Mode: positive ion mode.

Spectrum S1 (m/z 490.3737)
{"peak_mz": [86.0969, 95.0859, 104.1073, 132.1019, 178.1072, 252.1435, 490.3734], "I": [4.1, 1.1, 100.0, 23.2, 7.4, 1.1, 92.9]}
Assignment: The ion is C26H52NO7+. Confidence 0.99. RT = 616 s

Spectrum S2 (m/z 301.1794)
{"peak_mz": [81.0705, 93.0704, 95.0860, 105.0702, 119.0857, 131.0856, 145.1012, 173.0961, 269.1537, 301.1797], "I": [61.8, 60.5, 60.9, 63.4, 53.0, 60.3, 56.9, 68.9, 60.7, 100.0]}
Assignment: The ion is C19H25O3+. Confidence 1.00. RT = 621 s

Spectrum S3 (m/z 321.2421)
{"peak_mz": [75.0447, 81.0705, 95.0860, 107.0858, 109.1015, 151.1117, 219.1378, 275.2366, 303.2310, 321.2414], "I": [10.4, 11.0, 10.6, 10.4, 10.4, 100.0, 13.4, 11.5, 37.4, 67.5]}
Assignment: Likely formula C20H32O3 ([M+H]+, ion C20H33O3+). Confidence 0.84. RT = 613 s.
Possible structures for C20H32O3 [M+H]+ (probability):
- 11-(3,4-dimethyl-5-propylfuran-2-yl)undec-10-enoic acid, CCCc1oc(C=CCCCCCCCCC(=O)O)c(C)c1C: 0.35
- 6-Oxocativic acid, CC1=CC(=O)C2C(C)(C)CCCC2(C)C1CCC(C)CC(=O)O: 0.16
- not listed: 0.49

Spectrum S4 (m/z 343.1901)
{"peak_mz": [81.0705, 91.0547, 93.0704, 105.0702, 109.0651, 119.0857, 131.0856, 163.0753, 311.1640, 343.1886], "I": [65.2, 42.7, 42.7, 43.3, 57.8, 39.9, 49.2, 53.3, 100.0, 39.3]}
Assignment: Level 3: related to the [M+H]+ ion of Gestodene, C#CC1(O)C=CC2C3CCC4=CC(=O)CCC4C3CCC21CC, with +O2 (+31.9898 Da). Ion C21H27O4+, neutral C21H26O4. The link is tentative. RT = 621 s

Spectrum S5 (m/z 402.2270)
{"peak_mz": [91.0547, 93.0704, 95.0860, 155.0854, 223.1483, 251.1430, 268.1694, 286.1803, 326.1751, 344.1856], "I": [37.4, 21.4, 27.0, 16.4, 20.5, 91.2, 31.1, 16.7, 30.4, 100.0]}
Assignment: The ion is C23H32NO5+. Confidence 0.95. RT = 616 s

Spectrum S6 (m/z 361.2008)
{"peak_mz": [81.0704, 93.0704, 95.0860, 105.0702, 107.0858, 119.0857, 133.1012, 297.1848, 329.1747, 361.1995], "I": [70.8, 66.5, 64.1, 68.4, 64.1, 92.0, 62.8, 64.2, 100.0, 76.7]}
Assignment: The ion is C21H29O5+. Confidence 1.00. RT = 617 s

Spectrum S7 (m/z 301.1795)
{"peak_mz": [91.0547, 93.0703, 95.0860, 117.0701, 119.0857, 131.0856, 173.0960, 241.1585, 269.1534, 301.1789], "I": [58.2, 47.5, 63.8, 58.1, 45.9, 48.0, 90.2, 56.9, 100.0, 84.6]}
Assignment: The ion is C19H25O3+. Confidence 1.00. RT = 615 s

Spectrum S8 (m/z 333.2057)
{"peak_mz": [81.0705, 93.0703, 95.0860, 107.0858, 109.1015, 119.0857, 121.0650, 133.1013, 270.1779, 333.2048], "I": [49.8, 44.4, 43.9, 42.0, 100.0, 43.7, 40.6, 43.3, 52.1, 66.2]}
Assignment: The ion is C20H29O4+. Confidence 1.00. RT = 615 s

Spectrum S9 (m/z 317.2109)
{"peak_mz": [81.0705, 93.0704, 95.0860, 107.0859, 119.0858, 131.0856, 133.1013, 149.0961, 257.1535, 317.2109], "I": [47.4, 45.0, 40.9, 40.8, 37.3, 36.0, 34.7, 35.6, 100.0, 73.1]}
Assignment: The ion is C20H29O3+. Confidence 1.00. RT = 617 s

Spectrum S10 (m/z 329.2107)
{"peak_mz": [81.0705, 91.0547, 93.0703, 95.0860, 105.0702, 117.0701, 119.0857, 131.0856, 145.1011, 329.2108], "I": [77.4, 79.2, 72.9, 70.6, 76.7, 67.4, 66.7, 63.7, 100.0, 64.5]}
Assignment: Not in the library, but it fragments like 4-Androsten-11beta-ol-3,17-dione (CC12CC(O)C3C(CCC4=CC(=O)CCC43C)C1CCC2=O) offset by +26.0157 = +C2H2. Likely C21H28O3, observed as [M+H]+. Reads as C2H2 more (two carbons and a double bond). The link is tentative. RT = 619 s

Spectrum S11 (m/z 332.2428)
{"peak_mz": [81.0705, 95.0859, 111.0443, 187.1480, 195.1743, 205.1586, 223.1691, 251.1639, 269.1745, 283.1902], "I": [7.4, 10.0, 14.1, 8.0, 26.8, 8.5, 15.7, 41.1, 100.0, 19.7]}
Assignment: The ion is C17H34NO5+. Confidence 1.00. RT = 613 s

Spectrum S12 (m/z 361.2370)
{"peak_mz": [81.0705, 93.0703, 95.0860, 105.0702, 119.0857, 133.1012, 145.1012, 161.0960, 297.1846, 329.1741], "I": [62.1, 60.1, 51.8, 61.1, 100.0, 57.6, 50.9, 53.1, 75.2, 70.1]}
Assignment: The ion is C22H33O4+. Confidence 0.99. RT = 618 s

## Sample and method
Source given for the study: environmental samples
Instrument: Q Exactive
Run details: material: seawater dissolved organic matter; method: IODA acquisition, positive mode
Study: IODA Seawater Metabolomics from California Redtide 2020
